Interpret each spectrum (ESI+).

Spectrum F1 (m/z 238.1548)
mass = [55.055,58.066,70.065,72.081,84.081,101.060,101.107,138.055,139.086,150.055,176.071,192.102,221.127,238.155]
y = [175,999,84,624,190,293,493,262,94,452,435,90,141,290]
assignment = ["C4H7+","C3H8N+","C4H8N+","C4H10N+","C5H10N+","C5H9O2+","C5H13N2+","C7H8NO2+","C7H11N2O+ (C5H9NO lost)","C8H8NO2+ (C4H12N2 lost)","","C11H14NO2+ (CH6N2 lost)","","C12H20N3O2+ (precursor)"]
ID: Ion formula C12H20N3O2+; adduct and structure open. (p = 0.92). Retention 0.3 min.

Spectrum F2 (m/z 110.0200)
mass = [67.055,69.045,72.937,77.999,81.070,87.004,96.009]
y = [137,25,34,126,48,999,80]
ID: No confident match or formula. Retention 5.8 min.

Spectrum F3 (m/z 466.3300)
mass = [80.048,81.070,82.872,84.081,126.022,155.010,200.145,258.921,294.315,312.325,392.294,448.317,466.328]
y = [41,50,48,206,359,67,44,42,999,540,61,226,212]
assignment = ["","C6H9+","","C5H10N+","","C3H8O5P+","","","C20H40N+","C20H42NO+","","C23H47NO5P+ (H2O lost)","C23H49NO6P+ (precursor)"]
ID: Ion C23H49NO6P+, likely [M+H]+ of C23H48NO6P; structure open. (p = 0.97). Retention 7.0 min.
Possible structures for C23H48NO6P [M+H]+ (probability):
CCCCCCCCC=CCCCCCCCCNCCOP(=O)(O)OCC(O)CO (in silico): 0.15
not listed: 0.85

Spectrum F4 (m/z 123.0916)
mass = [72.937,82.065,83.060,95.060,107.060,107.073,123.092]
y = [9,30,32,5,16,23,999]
assignment = ["","C5H8N+ (C2H3N lost)","C4H7N2+ (C3H4 lost)","C5H7N2+ (C2H4 lost)","C6H7N2+ (CH4 lost)","C7H9N+•","C7H11N2+ (precursor)"]
ID: Ion formula C7H11N2+; adduct and structure open. (p = 1.00). Retention 11.8 min.

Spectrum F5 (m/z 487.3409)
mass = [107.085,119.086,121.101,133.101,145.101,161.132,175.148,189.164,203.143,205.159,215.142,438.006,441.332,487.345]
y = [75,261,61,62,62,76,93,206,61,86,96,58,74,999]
assignment = ["C8H11+","C9H11+","C9H13+","C10H13+","C11H13+","C12H17+","C13H19+","C14H21+","C14H19O+","C14H21O+","C15H19O+","","","C30H47O5+ (precursor)"]
ID: Ion formula C30H47O5+; adduct and structure open. (p = 0.99). Retention 4.8 min.
Possible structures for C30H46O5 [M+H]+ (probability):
CC1C(=O)CC2(C(=O)O)CCC3(C)C(=CCC4C5(C)CC(O)C(O)C(C)(C)C5CCC43C)C2C1C: 0.18
CC1CCCC2(C(=O)O)CCC3(C)C(=CCC4C5(C)CC(O)C6OCOCC6(C)C5CCC43C)C12: 0.03
CC1(C)CCC2(C(=O)O)CCC3(C)C(=CC(=O)C4C5(C)CCC(O)C(C)(C)C5C(O)CC43C)C2C1: 0.03
CC1(C(=O)O)CCC2(C)CCC3(C)C(=CC(=O)C4C5(C)CCC(O)C(C)(C)C5C(O)CC43C)C2C1: 0.03
not listed: 0.73

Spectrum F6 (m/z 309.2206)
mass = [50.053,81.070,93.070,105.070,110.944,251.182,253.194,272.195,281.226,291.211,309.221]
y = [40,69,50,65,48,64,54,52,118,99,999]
assignment = ["","C6H9+","C7H9+","C8H9+","","","C19H25+ (C3H4O lost)","","C21H29+ (CO lost)","C22H27+ (H2O lost)","C22H29O+ (precursor)"]
ID: Best ion formula, uncertain: C22H29O+. (p = 0.74). Retention 4.0 min.

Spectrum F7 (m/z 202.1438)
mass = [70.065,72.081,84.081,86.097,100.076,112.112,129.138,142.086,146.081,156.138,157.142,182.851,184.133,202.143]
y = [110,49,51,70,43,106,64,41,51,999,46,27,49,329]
assignment = ["C4H8N+","C4H10N+","C5H10N+","C5H12N+","C5H10NO+","C7H14N+ (C3H6O3 lost)","","C7H12NO2+ (C3H8O lost)","C6H12NO3+ (C4H8 lost)","C9H18NO+ (CH2O2 lost)","","","C10H18NO2+ (H2O lost)","C10H20NO3+ (precursor)"]
ID: Ion C10H20NO3+, likely [M+H]+ of C10H19NO3; structure open. (p = 0.95). Retention 0.5 min.
Possible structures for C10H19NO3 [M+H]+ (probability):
CC(=O)C(C)NC(CC(C)C)C(=O)O (in silico): 0.08
CCC(C)C(NC(C)C(C)=O)C(=O)O (in silico): 0.07
not listed: 0.85

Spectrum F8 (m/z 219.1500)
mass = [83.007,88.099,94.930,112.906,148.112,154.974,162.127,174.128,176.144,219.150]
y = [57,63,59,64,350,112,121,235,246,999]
assignment = ["","","","","C10H14N+ (C3H5NO lost)","","C11H16N+ (C2H3NO lost)","C12H16N+ (CH3NO lost)","C12H18N+ (HNCO lost)","C13H19N2O+ (precursor)"]
ID: Ion C13H19N2O+, likely [M+H]+ of C13H18N2O; structure open. (p = 0.96). Retention 7.8 min.

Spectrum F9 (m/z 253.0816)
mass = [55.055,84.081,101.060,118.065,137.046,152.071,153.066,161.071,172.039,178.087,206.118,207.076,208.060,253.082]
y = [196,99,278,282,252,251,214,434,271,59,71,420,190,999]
assignment = ["C4H7+","C5H10N+","C5H9O2+","C8H8N+","","C8H10NO2+","C7H9N2O2+","C9H9N2O+ (C2H4O4 lost)","C10H6NO2+ (CH7NO3 lost)","C10H12NO2+ (CHNO3 lost)","","C10H11N2O3+ (CH2O2 lost)","C10H10NO4+ (CH3NO lost)","C11H13N2O5+ (precursor)"]
ID: Ion formula C11H13N2O5+; adduct and structure open. (p = 0.94). Retention 0.4 min.

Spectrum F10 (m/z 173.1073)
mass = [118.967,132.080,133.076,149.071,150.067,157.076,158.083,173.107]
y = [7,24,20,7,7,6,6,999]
assignment = ["","C9H10N+ (C2H3N lost)","C8H9N2+ (C3H4 lost)","","","C10H9N2+ (CH4 lost)","C10H10N2+•","C11H13N2+ (precursor)"]
ID: Ion formula C11H13N2+; adduct and structure open. (p = 1.00). Retention 11.8 min.

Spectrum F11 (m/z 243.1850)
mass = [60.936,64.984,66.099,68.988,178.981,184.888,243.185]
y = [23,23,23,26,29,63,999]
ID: Unknown. Retention 8.6 min.

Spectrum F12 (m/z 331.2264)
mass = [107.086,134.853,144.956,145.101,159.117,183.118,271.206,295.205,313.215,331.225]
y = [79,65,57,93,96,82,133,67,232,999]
assignment = ["C8H11+","","","C11H13+","C12H15+","","C19H27O+ (C2H4O2 lost)","C21H27O+ (2 H2O lost)","C21H29O2+ (H2O lost)","C21H31O3+ (precursor)"]
ID: Ion formula C21H31O3+; adduct and structure open. Class: Steroids and steroid derivatives. (p = 0.98). Retention 4.2 min.
Possible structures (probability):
16,17-Epoxypregnenolone, CC(=O)C12OC1CC1C3CC=C4CC(O)CCC4(C)C3CCC12C as [M+H]+: 0.20
CC(=O)C1(O)CCC2C3CCC4CC(O)CCC4(C)C3C(=O)CC21C as [M+H-H2O]+: 0.07
CC12CCC3C4CCC(=O)CC4CCC3C1CCC21CCC(=O)O1 as [M+H]+: 0.07
CC(=O)C12CC3C4CC=C5CC(O)CCC5(C)C4CCC3(C)C1O2 as [M+H]+: 0.05
hydroxyprogesterone, CC(=O)C1(O)CCC2C3CCC4=CC(=O)CCC4(C)C3CCC21C as [M+H]+: 0.05
not listed: 0.56

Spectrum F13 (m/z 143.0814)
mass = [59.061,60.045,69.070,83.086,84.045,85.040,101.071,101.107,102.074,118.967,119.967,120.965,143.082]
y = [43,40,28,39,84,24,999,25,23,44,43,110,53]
assignment = ["C2H7N2+ (C4H4O2 lost)","C2H6NO+ (C4H5NO lost)","","","C4H6NO+ (C2H5NO lost)","","C4H9N2O+ (C2H2O lost)","","","","","","C6H11N2O2+ (precursor)"]
ID: Ion C6H11N2O2+, likely [M+H]+ of C6H10N2O2; structure open. (p = 0.94). Retention 11.8 min.
Possible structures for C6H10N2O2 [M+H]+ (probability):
N-[(Z)-2-acetamidoethenyl]acetamide, CC(=O)NC=CNC(C)=O: 0.22
CC(=O)N=C(C)NC(C)=O (in silico): 0.09
not listed: 0.69

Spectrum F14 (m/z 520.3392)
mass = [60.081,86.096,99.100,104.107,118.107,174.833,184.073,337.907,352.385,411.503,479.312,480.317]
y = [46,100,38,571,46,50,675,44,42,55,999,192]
assignment = ["C3H10N+","C5H12N+","","C5H14NO+","","","C5H15NO4P+","","","","C24H48O7P+ (C2H3N lost)",""]
ID: Ion formula C26H51NO7P+; adduct and structure open. (p = 0.95). Retention 6.1 min.

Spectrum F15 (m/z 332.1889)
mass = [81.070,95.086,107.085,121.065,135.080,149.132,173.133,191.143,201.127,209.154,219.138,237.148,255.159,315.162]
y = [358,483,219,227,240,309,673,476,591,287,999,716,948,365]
assignment = ["C6H9+","C7H11+","C8H11+","C8H9O+","C9H11O+","C11H17+","C13H17+","C13H19O+","C14H17O+","C13H21O2+","C14H19O2+","C14H21O3+ (C2H9NOS lost)","C14H23O4+ (C2H7NS lost)","C16H27O4S+ (NH3 lost)"]
ID: Ion formula C16H30NO4S+; adduct and structure open. (p = 0.90). Retention 3.8 min.

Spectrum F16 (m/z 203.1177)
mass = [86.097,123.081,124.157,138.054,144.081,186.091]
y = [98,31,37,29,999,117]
assignment = ["","","","","C10H10N+ (C2H5NO lost)","C12H12NO+ (NH3 lost)"]
ID: Ion C12H15N2O+, likely [M+H]+ of C12H14N2O; structure open. (p = 0.98). Retention 3.3 min.
Possible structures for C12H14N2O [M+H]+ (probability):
N-Acetyltryptamine, CC(=O)NCCc1c[nH]c2ccccc12: 0.19
not listed: 0.81

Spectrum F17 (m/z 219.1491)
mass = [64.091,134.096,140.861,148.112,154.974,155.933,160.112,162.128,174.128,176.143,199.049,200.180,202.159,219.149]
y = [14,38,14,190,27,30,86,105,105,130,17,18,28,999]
assignment = ["","C9H12N+ (C4H7NO lost)","","C10H14N+ (C3H5NO lost)","","","C11H14N+ (C2H5NO lost)","C11H16N+ (C2H3NO lost)","C12H16N+ (CH3NO lost)","C12H18N+ (HNCO lost)","","","","C13H19N2O+ (precursor)"]
ID: Ion C13H19N2O+, likely [M+H]+ of C13H18N2O; structure open. (p = 0.84). Retention 9.3 min.

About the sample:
Organism or sample type: Rattus norvegicus
MS platform: Q Exactive
Study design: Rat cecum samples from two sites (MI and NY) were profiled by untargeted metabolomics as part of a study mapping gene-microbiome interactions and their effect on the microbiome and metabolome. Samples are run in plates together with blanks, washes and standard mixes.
Sample: setting: site MI; material: cecum; method: C18 reverse phase, positive mode, Q Exactive; extract: 50% MeOH
Project: CMI - SEED - Cecum Metabolomics
Tags: rat, cecum, SEED, CMI
Accession: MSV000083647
